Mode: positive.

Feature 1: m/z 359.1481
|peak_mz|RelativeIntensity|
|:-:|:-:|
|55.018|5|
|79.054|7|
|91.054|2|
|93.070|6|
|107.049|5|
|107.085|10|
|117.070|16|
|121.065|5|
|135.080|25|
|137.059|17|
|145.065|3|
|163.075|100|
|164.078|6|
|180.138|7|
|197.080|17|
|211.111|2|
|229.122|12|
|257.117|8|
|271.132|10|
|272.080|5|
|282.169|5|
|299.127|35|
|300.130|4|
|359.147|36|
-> Ion formula C20H23O6+; adduct and structure open. It comes off at 5.2 min.

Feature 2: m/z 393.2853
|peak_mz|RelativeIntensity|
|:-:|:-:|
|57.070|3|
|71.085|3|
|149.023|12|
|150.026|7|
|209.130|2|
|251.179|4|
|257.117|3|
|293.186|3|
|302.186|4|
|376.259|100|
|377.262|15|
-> Best ion formula, uncertain: C21H37N4O3+. It comes off at 5.5 min.
Ranked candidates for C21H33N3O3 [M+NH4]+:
- CC(C)(C)C(=O)Nc1cc(NC(=O)C(C)(C)C)cc(NC(=O)C(C)(C)C)c1 0.25
- not listed 0.75

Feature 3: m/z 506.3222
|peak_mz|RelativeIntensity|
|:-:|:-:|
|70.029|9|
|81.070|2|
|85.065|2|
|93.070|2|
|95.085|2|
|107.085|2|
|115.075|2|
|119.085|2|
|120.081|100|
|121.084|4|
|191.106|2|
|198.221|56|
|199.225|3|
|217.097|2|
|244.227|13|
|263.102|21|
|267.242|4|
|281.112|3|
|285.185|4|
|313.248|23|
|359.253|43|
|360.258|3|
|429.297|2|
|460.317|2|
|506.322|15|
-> C27H44N3O6+; most likely C27H43N3O6 as [M+H]+. No structure assigned. It comes off at 5.7 min.

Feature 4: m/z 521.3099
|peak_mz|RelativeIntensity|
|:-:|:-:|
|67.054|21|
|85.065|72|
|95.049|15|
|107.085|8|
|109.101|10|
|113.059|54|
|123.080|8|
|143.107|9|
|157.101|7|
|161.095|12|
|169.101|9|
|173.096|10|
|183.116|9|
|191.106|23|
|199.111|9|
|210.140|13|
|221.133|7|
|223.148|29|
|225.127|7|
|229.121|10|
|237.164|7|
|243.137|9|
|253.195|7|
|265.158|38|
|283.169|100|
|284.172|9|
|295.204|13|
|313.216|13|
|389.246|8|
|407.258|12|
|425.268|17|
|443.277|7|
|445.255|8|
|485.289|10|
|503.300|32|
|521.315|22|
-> Ion formula C29H45O8+; adduct and structure open. It comes off at 5.4 min.

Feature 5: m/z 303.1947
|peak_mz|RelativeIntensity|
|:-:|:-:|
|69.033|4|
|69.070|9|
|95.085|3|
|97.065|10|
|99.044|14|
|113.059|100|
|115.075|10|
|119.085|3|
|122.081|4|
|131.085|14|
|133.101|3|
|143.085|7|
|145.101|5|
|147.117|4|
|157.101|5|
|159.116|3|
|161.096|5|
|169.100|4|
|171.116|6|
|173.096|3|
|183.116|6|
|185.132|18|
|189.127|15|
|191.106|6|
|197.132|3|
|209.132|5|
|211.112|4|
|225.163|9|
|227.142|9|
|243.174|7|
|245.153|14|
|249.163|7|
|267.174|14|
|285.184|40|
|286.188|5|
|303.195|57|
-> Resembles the [M+H]+ spectrum of 4-Androstene-3,17-dione (CC12CCC3C(CCC4=CC(=O)CCC43C)C1CCC2=O, m/z 287.2006); the precursor differs by +O. Likely C19H26O3, observed as [M+H]+. The link is tentative. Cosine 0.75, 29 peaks. It comes off at 5.4 min.

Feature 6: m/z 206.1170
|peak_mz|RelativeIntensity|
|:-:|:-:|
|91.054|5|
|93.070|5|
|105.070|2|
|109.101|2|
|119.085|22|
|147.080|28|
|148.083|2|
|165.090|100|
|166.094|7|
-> Ion formula C12H16NO2+; adduct and structure open. It comes off at 4.6 min.

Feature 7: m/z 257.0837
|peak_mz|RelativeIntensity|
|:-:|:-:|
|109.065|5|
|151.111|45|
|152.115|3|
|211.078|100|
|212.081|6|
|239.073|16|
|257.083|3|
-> C12H17O4S+; most likely C12H16O4S as [M+H]+. No structure assigned. It comes off at 4.7 min.

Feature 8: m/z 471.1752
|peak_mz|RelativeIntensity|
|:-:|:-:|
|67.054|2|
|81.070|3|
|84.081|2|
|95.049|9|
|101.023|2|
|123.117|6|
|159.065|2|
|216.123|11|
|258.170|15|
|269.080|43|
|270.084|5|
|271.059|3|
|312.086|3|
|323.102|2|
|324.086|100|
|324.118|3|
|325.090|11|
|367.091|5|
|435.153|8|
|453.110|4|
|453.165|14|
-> Best ion formula, uncertain: C24H27N2O8+. It comes off at 4.5 min.

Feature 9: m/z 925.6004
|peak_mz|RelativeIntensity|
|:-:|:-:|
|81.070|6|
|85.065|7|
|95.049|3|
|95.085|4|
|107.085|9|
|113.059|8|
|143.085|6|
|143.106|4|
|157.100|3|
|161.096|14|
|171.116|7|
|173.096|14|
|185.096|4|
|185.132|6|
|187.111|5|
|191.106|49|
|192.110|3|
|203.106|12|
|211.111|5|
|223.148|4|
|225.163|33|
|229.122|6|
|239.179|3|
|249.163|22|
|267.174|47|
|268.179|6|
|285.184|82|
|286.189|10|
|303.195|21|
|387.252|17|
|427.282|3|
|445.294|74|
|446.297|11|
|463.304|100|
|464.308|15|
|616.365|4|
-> Ion formula C54H85O12+; adduct and structure open. Class: Steroids and steroid derivatives. It comes off at 5.4 min.

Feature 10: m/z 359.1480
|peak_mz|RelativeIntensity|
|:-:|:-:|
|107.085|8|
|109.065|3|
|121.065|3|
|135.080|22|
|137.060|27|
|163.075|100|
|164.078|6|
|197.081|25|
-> C20H23O6+; most likely C20H22O6 as [M+H]+. No structure assigned. It comes off at 4.9 min.

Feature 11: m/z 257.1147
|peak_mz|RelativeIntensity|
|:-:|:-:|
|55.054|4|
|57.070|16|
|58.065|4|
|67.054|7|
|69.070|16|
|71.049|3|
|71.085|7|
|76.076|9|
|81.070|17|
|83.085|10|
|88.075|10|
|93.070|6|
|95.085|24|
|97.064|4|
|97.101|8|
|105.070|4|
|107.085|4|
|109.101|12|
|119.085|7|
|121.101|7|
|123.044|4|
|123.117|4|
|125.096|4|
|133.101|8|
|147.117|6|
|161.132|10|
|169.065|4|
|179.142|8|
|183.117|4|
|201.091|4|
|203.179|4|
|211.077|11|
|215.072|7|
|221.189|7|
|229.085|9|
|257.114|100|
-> Ion formula C14H18NaO3+; adduct and structure open. This ion alone may not settle the call. It comes off at 5.6 min.

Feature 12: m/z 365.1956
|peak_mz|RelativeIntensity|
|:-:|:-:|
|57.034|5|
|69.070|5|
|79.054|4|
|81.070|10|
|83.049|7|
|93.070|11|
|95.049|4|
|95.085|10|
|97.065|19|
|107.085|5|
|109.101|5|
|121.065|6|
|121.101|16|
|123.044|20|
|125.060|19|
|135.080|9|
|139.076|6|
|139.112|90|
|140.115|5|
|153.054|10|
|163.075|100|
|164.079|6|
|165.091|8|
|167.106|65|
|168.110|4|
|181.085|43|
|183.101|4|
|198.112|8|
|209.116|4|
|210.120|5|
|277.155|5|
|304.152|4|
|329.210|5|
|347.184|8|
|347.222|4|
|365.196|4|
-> C20H29O6+; most likely C20H28O6 as [M+H]+. No structure assigned. It comes off at 5.2 min.

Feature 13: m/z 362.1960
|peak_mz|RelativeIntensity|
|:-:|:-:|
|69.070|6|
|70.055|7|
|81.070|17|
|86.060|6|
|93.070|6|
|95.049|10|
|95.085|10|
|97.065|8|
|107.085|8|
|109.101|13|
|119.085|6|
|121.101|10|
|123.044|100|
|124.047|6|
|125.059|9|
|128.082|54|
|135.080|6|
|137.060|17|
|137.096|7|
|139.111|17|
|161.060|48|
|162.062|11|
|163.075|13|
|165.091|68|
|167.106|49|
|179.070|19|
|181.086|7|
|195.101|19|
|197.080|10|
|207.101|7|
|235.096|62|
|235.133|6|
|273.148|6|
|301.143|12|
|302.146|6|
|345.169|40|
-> C20H28NO5+; most likely C20H24O5 as [M+NH4]+. No structure assigned. It comes off at 5.5 min.

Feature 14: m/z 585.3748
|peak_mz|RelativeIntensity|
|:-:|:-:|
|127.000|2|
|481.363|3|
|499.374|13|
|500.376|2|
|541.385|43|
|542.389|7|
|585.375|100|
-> C33H54NaO7+; most likely C33H54O7 as [M+Na]+. No structure assigned. It comes off at 6.1 min.

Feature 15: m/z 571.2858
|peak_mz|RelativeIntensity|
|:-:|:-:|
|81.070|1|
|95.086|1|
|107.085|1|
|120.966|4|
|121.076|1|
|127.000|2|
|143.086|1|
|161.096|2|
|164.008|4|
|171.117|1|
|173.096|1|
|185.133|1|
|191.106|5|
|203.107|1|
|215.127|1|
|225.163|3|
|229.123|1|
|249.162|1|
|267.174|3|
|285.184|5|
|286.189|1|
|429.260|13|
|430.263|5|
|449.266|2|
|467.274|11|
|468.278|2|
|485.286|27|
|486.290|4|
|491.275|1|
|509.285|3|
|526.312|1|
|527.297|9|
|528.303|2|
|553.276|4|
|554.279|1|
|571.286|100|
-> C30H44NaO9+; most likely C30H44O9 as [M+Na]+. No structure assigned. It comes off at 5.5 min.

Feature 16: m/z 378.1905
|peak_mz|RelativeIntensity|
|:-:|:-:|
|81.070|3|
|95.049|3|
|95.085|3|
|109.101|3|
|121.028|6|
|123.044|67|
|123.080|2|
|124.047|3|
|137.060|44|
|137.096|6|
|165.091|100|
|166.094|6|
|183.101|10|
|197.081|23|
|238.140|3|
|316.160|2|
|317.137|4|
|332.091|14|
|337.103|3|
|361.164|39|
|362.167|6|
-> C20H28NO6+; most likely C20H24O6 as [M+NH4]+. No structure assigned. It comes off at 5.2 min.

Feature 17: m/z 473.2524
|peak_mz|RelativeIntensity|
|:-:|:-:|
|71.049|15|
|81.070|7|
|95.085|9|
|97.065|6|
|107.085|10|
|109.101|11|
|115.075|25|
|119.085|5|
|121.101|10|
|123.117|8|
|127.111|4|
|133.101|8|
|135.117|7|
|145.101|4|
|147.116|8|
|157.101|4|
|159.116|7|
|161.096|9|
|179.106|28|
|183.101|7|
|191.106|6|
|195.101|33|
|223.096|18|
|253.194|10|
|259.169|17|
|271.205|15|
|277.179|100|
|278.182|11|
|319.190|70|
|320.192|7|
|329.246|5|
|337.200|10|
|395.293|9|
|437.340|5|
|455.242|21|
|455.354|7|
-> Ion formula C27H37O7+; adduct and structure open. It comes off at 5.6 min.

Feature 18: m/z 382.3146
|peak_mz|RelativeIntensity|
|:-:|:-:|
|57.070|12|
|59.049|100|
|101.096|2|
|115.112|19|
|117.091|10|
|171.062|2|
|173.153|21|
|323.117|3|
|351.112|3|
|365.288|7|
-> C19H44NO6+; most likely C19H40O6 as [M+NH4]+. No structure assigned. It comes off at 5.8 min.
Ranked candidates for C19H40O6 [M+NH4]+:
- 5,8,11,14-tetramethyl-4,7,10,13,16-pentaoxaicosan-2-ol, CCCCOCC(C)OCC(C)OCC(C)OCC(C)OCC(C)O 0.21
- CCCCOC(C)COC(C)COC(C)COC(C)COC(C)CO 0.10
- CC(C)COC(C)COC(C)COC(C)COC(C)COC(C)CO 0.06
- not listed 0.63

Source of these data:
Species: Alternaria
Mass spectrometer: Q Exactive
Method: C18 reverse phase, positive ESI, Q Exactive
Material: fungal culture extract
Time: 3 weeks
Extract: ethyl acetate
Study: Chemical and Genetic Fungal Diversity
